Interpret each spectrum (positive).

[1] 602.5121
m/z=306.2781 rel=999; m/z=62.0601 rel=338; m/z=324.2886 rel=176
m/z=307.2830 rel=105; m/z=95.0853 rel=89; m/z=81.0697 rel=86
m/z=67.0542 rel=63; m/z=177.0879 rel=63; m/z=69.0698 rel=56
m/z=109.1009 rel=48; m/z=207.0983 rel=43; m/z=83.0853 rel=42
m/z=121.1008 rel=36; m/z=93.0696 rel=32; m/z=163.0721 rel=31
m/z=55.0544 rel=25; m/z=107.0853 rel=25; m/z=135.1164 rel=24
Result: Ion formula probably C38H68NO4+. Eluted at 578 s.
Annotated peaks: m/z 62.0601 C2H8NO+; m/z 67.0542 C5H7+; m/z 69.0698 C5H9+; m/z 81.0697 C6H9+; m/z 83.0853 C6H11+; m/z 95.0853 C7H11+; m/z 109.1009 C8H13+; m/z 306.2781 C20H36NO+; m/z 324.2886 C20H38NO2+

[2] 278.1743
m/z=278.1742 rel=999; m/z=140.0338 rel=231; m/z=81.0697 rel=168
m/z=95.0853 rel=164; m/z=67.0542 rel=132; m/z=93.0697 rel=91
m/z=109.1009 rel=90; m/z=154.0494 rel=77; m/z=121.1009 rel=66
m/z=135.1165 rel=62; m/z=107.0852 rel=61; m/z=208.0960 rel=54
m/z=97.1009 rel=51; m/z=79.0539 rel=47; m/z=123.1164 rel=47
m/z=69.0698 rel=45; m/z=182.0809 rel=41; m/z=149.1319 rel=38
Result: Ion C16H24NO3+, likely [M+H]+ of C16H23NO3; structure open. Eluted at 579 s.
Possible structures for C16H23NO3 [M+H]+ (probability): Cordypyridone B, C=CC1(C)CC(C)CC(C)C1c1c(O)ccn(O)c1=O, p=0.18; CC1CC(C)C2c3c(ccn(O)c3=O)OC(C)C2(C)C1, p=0.08; Asperpyridone A, COn1ccc2c(c1=O)C1C(C)CC(C)CC1C(C)O2, p=0.04; Hypocrellutin A, CC1CC(C)C2c3c(ccn(O)c3=O)OC(C)(C1)C2C, p=0.04; Methyl pyridoxatin, C=CC1CC(C)CC(C)C1c1c(O)ccn(OC)c1=O, p=0.03; other, p=0.63
Annotated peaks: m/z 67.0542 C5H7+; m/z 69.0698 C5H9+; m/z 79.0539 C6H7+; m/z 81.0697 C6H9+; m/z 93.0697 C7H9+; m/z 95.0853 C7H11+; m/z 97.1009 C7H13+; m/z 107.0852 C8H11+; m/z 109.1009 C8H13+; m/z 123.1164 C9H15+; m/z 135.1165 C10H15+; m/z 140.0338 C6H6NO3+; m/z 149.1319 C11H17+; m/z 154.0494 C7H8NO3+; m/z 182.0809 C9H12NO3+; m/z 208.0960 C11H14NO3+; m/z 278.1742 C16H24NO3+ (precursor)

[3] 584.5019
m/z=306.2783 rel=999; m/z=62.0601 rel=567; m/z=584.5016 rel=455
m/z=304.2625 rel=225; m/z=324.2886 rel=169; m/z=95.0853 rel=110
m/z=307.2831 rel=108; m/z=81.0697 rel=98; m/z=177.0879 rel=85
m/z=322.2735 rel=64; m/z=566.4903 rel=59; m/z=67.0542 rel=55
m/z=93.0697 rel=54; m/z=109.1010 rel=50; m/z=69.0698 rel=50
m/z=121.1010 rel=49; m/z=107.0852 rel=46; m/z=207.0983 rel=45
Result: Ion C38H66NO3+, likely [M+H]+ of C38H65NO3; structure open. Eluted at 581 s.
Possible structures for C38H65NO3 [M+H]+ (probability): CCC=CCC=CCC=CCCCCCCCC(=O)OCCNC(=O)CCCCCCCC=CCC=CCCCCC (in silico), p=0.10; CCC=CCC=CCC=CCCCCCCCC(=O)N(CCO)C(=O)CCCCCCCC=CCC=CCCCCC (in silico), p=0.05; other, p=0.85
Annotated peaks: m/z 62.0601 C2H8NO+; m/z 67.0542 C5H7+; m/z 69.0698 C5H9+; m/z 81.0697 C6H9+; m/z 93.0697 C7H9+; m/z 95.0853 C7H11+; m/z 107.0852 C8H11+; m/z 109.1010 C8H13+; m/z 304.2625 C20H34NO+; m/z 306.2783 C20H36NO+; m/z 322.2735 C20H36NO2+; m/z 324.2886 C20H38NO2+; m/z 566.4903 C38H64NO2+; m/z 584.5016 C38H66NO3+ (precursor)

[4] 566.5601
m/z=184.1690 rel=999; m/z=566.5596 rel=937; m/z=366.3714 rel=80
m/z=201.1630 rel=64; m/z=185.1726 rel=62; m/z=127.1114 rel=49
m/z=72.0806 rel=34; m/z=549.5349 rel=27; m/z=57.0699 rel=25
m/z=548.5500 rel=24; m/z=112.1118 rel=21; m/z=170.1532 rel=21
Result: Ion C35H72N3O2+, likely [M+H]+ of C35H71N3O2; structure open. Eluted at 582 s.
Possible structures for C35H71N3O2 [M+H]+ (probability): CCCCCCCCCCCCCCCCCCCC(=O)NCCCCNCCCNC(=O)CCCCCCC (in silico), p=0.14; other, p=0.86
Annotated peaks: m/z 127.1114 C8H15O+; m/z 184.1690 C11H22NO+; m/z 201.1630 C15H21+; m/z 366.3714 C24H48NO+; m/z 566.5596 C35H72N3O2+ (precursor)

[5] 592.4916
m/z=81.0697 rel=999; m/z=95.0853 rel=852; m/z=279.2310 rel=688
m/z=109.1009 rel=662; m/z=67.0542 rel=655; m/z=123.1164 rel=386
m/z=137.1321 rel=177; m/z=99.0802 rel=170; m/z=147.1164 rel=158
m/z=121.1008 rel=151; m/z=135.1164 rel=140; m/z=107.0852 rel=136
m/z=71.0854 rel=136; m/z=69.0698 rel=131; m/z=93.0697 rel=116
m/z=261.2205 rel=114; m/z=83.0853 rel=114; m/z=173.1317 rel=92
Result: Ion C36H66NO5+, likely [M+NH4]+ of C36H62O5; structure open. Eluted at 583 s.
Annotated peaks: m/z 67.0542 C5H7+; m/z 69.0698 C5H9+; m/z 71.0854 C5H11+; m/z 81.0697 C6H9+; m/z 83.0853 C6H11+; m/z 93.0697 C7H9+; m/z 95.0853 C7H11+; m/z 99.0802 C6H11O+; m/z 107.0852 C8H11+; m/z 109.1009 C8H13+; m/z 123.1164 C9H15+; m/z 135.1164 C10H15+; m/z 137.1321 C10H17+; m/z 147.1164 C11H15+; m/z 173.1317 C13H17+; m/z 261.2205 C18H29O+; m/z 279.2310 C18H31O2+

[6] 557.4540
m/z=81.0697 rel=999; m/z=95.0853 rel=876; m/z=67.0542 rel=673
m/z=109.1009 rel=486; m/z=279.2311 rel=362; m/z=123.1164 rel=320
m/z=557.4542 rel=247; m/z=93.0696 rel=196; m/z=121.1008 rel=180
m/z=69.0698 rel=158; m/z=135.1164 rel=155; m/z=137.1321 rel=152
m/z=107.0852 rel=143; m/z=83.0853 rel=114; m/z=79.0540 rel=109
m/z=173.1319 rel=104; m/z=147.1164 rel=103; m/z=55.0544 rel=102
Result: The ion is C36H61O4+. Likely class: Fatty Acyls. Eluted at 583 s.
Annotated peaks: m/z 55.0544 C4H7+; m/z 67.0542 C5H7+; m/z 69.0698 C5H9+; m/z 79.0540 C6H7+; m/z 81.0697 C6H9+; m/z 83.0853 C6H11+; m/z 93.0696 C7H9+; m/z 95.0853 C7H11+; m/z 107.0852 C8H11+; m/z 109.1009 C8H13+; m/z 123.1164 C9H15+; m/z 135.1164 C10H15+; m/z 137.1321 C10H17+; m/z 147.1164 C11H15+; m/z 173.1319 C13H17+; m/z 279.2311 C18H31O2+; m/z 557.4542 C36H61O4+ (precursor)

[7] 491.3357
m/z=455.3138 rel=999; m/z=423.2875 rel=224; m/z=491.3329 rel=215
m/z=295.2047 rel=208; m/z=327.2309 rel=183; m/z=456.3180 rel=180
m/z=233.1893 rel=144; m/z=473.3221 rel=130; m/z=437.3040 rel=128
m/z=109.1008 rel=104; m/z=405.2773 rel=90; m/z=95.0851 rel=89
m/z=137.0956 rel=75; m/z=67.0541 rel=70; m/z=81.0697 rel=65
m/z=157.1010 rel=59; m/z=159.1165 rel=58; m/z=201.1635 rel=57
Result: The ion is C29H47O6+. Eluted at 588 s.
Annotated peaks: m/z 67.0541 C5H7+; m/z 81.0697 C6H9+; m/z 95.0851 C7H11+; m/z 109.1008 C8H13+; m/z 137.0956 C9H13O+; m/z 157.1010 C12H13+; m/z 159.1165 C12H15+; m/z 201.1635 C15H21+; m/z 233.1893 C16H25O+; m/z 327.2309 C22H31O2+; m/z 405.2773 C28H37O2+; m/z 423.2875 C28H39O3+; m/z 437.3040 C29H41O3+; m/z 455.3138 C29H43O4+; m/z 491.3329 C29H47O6+ (precursor)

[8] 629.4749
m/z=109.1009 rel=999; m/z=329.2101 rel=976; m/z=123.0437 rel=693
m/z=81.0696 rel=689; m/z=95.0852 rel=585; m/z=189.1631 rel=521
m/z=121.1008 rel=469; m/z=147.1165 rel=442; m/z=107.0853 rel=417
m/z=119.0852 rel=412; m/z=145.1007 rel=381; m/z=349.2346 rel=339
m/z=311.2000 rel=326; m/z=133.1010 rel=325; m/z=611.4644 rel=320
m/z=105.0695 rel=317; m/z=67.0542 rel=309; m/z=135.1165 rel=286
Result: Ion C39H65O6+, likely [M+H]+ of C39H64O6; structure open. Eluted at 590 s.
Annotated peaks: m/z 67.0542 C5H7+; m/z 81.0696 C6H9+; m/z 95.0852 C7H11+; m/z 105.0695 C8H9+; m/z 107.0853 C8H11+; m/z 109.1009 C8H13+; m/z 119.0852 C9H11+; m/z 123.0437 C7H7O2+; m/z 133.1010 C10H13+; m/z 135.1165 C10H15+; m/z 145.1007 C11H13+; m/z 147.1165 C11H15+; m/z 189.1631 C14H21+; m/z 311.2000 C21H27O2+; m/z 329.2101 C21H29O3+; m/z 611.4644 C39H63O5+

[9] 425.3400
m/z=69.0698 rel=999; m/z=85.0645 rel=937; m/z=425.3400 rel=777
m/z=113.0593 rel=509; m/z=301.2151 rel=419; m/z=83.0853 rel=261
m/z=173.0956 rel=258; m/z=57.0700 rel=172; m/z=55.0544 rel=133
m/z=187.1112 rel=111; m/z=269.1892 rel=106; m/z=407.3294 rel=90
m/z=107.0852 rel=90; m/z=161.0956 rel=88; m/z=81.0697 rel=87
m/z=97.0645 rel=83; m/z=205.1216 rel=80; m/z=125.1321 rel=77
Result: Ion C29H45O2+, likely [M+H]+ of C29H44O2; structure open. Likely class: Steroids and steroid derivatives. Eluted at 591 s.
Annotated peaks: m/z 55.0544 C4H7+; m/z 57.0700 C4H9+; m/z 69.0698 C5H9+; m/z 81.0697 C6H9+; m/z 83.0853 C6H11+; m/z 85.0645 C5H9O+; m/z 97.0645 C6H9O+; m/z 107.0852 C8H11+; m/z 113.0593 C6H9O2+; m/z 125.1321 C9H17+; m/z 161.0956 C11H13O+; m/z 173.0956 C12H13O+; m/z 187.1112 C13H15O+; m/z 205.1216 C13H17O2+; m/z 269.1892 C19H25O+; m/z 301.2151 C20H29O2+; m/z 407.3294 C29H43O+; m/z 425.3400 C29H45O2+ (precursor)

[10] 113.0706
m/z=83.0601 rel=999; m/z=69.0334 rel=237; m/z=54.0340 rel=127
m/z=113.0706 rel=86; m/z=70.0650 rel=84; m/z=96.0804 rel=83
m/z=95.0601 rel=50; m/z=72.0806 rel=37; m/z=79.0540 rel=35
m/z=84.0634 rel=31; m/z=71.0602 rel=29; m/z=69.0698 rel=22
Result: The ion is C5H9N2O+. Eluted at 592 s.
Annotated peaks: m/z 54.0340 C3H4N+; m/z 69.0334 C4H5O+; m/z 70.0650 C4H8N+; m/z 83.0601 C4H7N2+; m/z 95.0601 C5H7N2+; m/z 113.0706 C5H9N2O+ (precursor)

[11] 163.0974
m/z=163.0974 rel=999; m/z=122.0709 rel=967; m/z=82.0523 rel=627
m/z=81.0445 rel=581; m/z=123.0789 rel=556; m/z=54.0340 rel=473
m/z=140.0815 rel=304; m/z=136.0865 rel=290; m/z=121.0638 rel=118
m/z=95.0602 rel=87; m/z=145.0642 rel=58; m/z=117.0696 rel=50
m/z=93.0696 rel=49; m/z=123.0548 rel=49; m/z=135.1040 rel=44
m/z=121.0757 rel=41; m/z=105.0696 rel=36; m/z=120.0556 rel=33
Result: The ion is C8H11N4+. Eluted at 593 s.
Annotated peaks: m/z 54.0340 C3H4N+; m/z 81.0445 C4H5N2+; m/z 95.0602 C5H7N2+; m/z 121.0638 C6H7N3+•; m/z 121.0757 C7H9N2+; m/z 122.0709 C6H8N3+; m/z 123.0789 C6H9N3+•; m/z 136.0865 C7H10N3+; m/z 163.0974 C8H11N4+ (precursor)

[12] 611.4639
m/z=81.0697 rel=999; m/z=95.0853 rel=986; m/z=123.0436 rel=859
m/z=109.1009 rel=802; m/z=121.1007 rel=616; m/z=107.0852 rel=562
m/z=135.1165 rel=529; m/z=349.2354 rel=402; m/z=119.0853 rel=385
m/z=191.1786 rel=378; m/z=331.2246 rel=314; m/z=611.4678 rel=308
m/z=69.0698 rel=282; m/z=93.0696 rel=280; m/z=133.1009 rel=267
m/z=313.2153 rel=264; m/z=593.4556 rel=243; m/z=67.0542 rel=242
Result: Ion formula probably C39H63O5+. Another ion of the same compound would help confirm this. Eluted at 594 s.
Annotated peaks: m/z 67.0542 C5H7+; m/z 69.0698 C5H9+; m/z 81.0697 C6H9+; m/z 93.0696 C7H9+; m/z 95.0853 C7H11+; m/z 107.0852 C8H11+; m/z 109.1009 C8H13+; m/z 119.0853 C9H11+; m/z 123.0436 C7H7O2+; m/z 133.1009 C10H13+; m/z 135.1165 C10H15+; m/z 191.1786 C14H23+; m/z 313.2153 C21H29O2+; m/z 349.2354 C21H33O4+; m/z 593.4556 C39H61O4+; m/z 611.4678 C39H63O5+ (precursor)

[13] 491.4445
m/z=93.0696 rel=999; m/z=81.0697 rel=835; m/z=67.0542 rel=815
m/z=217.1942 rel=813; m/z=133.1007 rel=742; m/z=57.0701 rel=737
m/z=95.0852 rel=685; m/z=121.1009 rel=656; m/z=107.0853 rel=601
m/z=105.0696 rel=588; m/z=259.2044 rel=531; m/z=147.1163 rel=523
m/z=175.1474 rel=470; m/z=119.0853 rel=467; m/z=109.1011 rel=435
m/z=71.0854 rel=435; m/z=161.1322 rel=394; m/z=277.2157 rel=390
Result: Ion C32H59O3+, likely [M+H]+ of C32H58O3; structure open. Eluted at 598 s.
Annotated peaks: m/z 57.0701 C4H9+; m/z 67.0542 C5H7+; m/z 71.0854 C5H11+; m/z 81.0697 C6H9+; m/z 93.0696 C7H9+; m/z 95.0852 C7H11+; m/z 105.0696 C8H9+; m/z 107.0853 C8H11+; m/z 109.1011 C8H13+; m/z 119.0853 C9H11+; m/z 133.1007 C10H13+; m/z 147.1163 C11H15+; m/z 161.1322 C12H17+; m/z 175.1474 C13H19+; m/z 217.1942 C16H25+; m/z 259.2044 C18H27O+; m/z 277.2157 C18H29O2+

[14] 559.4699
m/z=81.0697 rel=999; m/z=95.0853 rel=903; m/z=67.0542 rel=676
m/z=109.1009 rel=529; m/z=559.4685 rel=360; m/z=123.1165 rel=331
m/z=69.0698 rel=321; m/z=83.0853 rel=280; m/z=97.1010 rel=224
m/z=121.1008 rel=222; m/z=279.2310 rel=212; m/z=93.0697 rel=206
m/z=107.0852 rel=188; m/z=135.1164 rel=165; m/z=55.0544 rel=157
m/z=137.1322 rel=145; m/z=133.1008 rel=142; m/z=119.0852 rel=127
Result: Ion formula probably C36H63O4+. Eluted at 599 s.
Annotated peaks: m/z 55.0544 C4H7+; m/z 67.0542 C5H7+; m/z 69.0698 C5H9+; m/z 81.0697 C6H9+; m/z 83.0853 C6H11+; m/z 93.0697 C7H9+; m/z 95.0853 C7H11+; m/z 97.1010 C7H13+; m/z 107.0852 C8H11+; m/z 109.1009 C8H13+; m/z 119.0852 C9H11+; m/z 123.1165 C9H15+; m/z 133.1008 C10H13+; m/z 135.1164 C10H15+; m/z 137.1322 C10H17+; m/z 279.2310 C18H31O2+; m/z 559.4685 C36H63O4+ (precursor)

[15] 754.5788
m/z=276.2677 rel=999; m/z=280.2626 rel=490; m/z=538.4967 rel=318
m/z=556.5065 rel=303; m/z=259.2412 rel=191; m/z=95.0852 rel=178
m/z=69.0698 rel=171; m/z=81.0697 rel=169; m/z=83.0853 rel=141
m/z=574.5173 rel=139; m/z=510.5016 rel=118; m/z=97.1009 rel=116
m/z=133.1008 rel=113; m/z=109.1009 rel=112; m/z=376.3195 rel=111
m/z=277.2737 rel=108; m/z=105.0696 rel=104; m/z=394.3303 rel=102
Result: Ion C43H80NO9+, likely [M+H]+ of C43H79NO9; structure open. Eluted at 600 s.
Annotated peaks: m/z 69.0698 C5H9+; m/z 81.0697 C6H9+; m/z 83.0853 C6H11+; m/z 95.0852 C7H11+; m/z 97.1009 C7H13+; m/z 105.0696 C8H9+; m/z 109.1009 C8H13+; m/z 133.1008 C10H13+; m/z 259.2412 C19H31+; m/z 276.2677 C19H34N+; m/z 280.2626 C18H34NO+; m/z 376.3195 C24H42NO2+; m/z 394.3303 C24H44NO3+; m/z 510.5016 C36H64N+; m/z 556.5065 C37H66NO2+; m/z 574.5173 C37H68NO3+

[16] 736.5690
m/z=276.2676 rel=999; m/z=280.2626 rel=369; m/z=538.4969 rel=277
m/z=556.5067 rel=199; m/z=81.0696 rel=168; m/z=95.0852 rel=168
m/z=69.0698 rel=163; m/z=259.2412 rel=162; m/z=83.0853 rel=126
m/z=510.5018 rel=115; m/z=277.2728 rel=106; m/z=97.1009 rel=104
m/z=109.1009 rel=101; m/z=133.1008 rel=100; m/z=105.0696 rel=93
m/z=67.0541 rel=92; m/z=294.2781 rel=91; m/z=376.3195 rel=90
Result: Ion C43H78NO8+, likely [M+H]+ of C43H77NO8; structure open. Eluted at 600 s.
Annotated peaks: m/z 67.0541 C5H7+; m/z 69.0698 C5H9+; m/z 81.0696 C6H9+; m/z 83.0853 C6H11+; m/z 95.0852 C7H11+; m/z 97.1009 C7H13+; m/z 105.0696 C8H9+; m/z 109.1009 C8H13+; m/z 133.1008 C10H13+; m/z 259.2412 C19H31+; m/z 276.2676 C19H34N+; m/z 280.2626 C18H34NO+; m/z 294.2781 C19H36NO+; m/z 376.3195 C24H42NO2+; m/z 510.5018 C36H64N+; m/z 538.4969 C37H64NO+; m/z 556.5067 C37H66NO2+

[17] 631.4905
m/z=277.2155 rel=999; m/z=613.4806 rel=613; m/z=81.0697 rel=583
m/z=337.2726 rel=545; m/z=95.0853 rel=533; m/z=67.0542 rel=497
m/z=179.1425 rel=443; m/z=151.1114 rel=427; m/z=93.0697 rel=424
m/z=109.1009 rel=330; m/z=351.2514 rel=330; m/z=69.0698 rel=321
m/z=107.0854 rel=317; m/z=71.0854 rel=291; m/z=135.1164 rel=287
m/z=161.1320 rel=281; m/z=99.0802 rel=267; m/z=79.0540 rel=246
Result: The ion is C39H67O6+. Likely class: Glycerolipids. Eluted at 601 s.
Annotated peaks: m/z 67.0542 C5H7+; m/z 69.0698 C5H9+; m/z 71.0854 C5H11+; m/z 79.0540 C6H7+; m/z 81.0697 C6H9+; m/z 93.0697 C7H9+; m/z 95.0853 C7H11+; m/z 99.0802 C6H11O+; m/z 107.0854 C8H11+; m/z 109.1009 C8H13+; m/z 135.1164 C10H15+; m/z 151.1114 C10H15O+; m/z 161.1320 C12H17+; m/z 179.1425 C12H19O+; m/z 277.2155 C18H29O2+; m/z 337.2726 C21H37O3+; m/z 351.2514 C21H35O4+; m/z 613.4806 C39H65O5+

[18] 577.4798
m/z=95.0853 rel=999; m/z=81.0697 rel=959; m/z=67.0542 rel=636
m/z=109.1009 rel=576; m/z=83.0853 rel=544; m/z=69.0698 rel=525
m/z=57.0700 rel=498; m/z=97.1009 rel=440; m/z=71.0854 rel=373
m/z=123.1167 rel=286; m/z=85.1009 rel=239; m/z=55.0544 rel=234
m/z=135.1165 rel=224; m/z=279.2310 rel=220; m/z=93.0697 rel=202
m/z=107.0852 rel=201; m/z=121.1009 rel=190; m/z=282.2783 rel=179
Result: Ion formula probably C36H65O5+. Another ion of the same compound would help confirm this. Eluted at 602 s.
Annotated peaks: m/z 55.0544 C4H7+; m/z 57.0700 C4H9+; m/z 67.0542 C5H7+; m/z 69.0698 C5H9+; m/z 71.0854 C5H11+; m/z 81.0697 C6H9+; m/z 83.0853 C6H11+; m/z 85.1009 C6H13+; m/z 93.0697 C7H9+; m/z 95.0853 C7H11+; m/z 97.1009 C7H13+; m/z 107.0852 C8H11+; m/z 109.1009 C8H13+; m/z 123.1167 C9H15+; m/z 135.1165 C10H15+; m/z 279.2310 C18H31O2+

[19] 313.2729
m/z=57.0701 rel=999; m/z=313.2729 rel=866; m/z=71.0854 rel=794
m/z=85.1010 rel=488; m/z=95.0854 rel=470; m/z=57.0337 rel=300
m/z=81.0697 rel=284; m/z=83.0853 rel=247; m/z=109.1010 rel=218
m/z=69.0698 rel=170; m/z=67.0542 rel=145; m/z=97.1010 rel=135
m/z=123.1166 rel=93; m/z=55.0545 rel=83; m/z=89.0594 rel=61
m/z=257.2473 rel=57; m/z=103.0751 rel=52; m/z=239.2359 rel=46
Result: The ion is C19H37O3+. Likely class: Glycerolipids. Eluted at 605 s.
Annotated peaks: m/z 55.0545 C4H7+; m/z 57.0337 C3H5O+; m/z 57.0701 C4H9+; m/z 67.0542 C5H7+; m/z 69.0698 C5H9+; m/z 71.0854 C5H11+; m/z 81.0697 C6H9+; m/z 83.0853 C6H11+; m/z 85.1010 C6H13+; m/z 95.0854 C7H11+; m/z 97.1010 C7H13+; m/z 103.0751 C5H11O2+; m/z 109.1010 C8H13+; m/z 123.1166 C9H15+; m/z 239.2359 C16H31O+; m/z 257.2473 C16H33O2+; m/z 313.2729 C19H37O3+ (precursor)

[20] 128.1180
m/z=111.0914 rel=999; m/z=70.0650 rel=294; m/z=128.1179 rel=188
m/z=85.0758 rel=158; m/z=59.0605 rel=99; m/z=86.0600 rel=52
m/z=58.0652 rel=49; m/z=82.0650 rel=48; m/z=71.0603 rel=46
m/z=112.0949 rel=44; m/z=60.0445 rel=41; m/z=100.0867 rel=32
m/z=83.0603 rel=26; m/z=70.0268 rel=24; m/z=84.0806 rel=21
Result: The ion is C6H14N3+. Eluted at 606 s.
Possible structures for C6H13N3 [M+H]+ (probability): 2-(2-methyl-4,5-dihydroimidazol-1-yl)ethanamine, CC1=NCCN1CCN, p=0.10; other, p=0.90
Annotated peaks: m/z 58.0652 C3H8N+; m/z 59.0605 C2H7N2+; m/z 70.0650 C4H8N+; m/z 71.0603 C3H7N2+; m/z 82.0650 C5H8N+; m/z 85.0758 C4H9N2+; m/z 111.0914 C6H11N2+; m/z 128.1179 C6H14N3+ (precursor)

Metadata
Sample origin: Alternaria
Instrument: Q Exactive
Study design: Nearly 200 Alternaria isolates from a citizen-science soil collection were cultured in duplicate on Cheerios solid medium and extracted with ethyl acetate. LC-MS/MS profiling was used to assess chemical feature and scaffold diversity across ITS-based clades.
Time: 3 weeks
Material: fungal culture extract
Method: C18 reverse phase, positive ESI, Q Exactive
Extract: ethyl acetate
Dataset: Chemical and Genetic Fungal Diversity
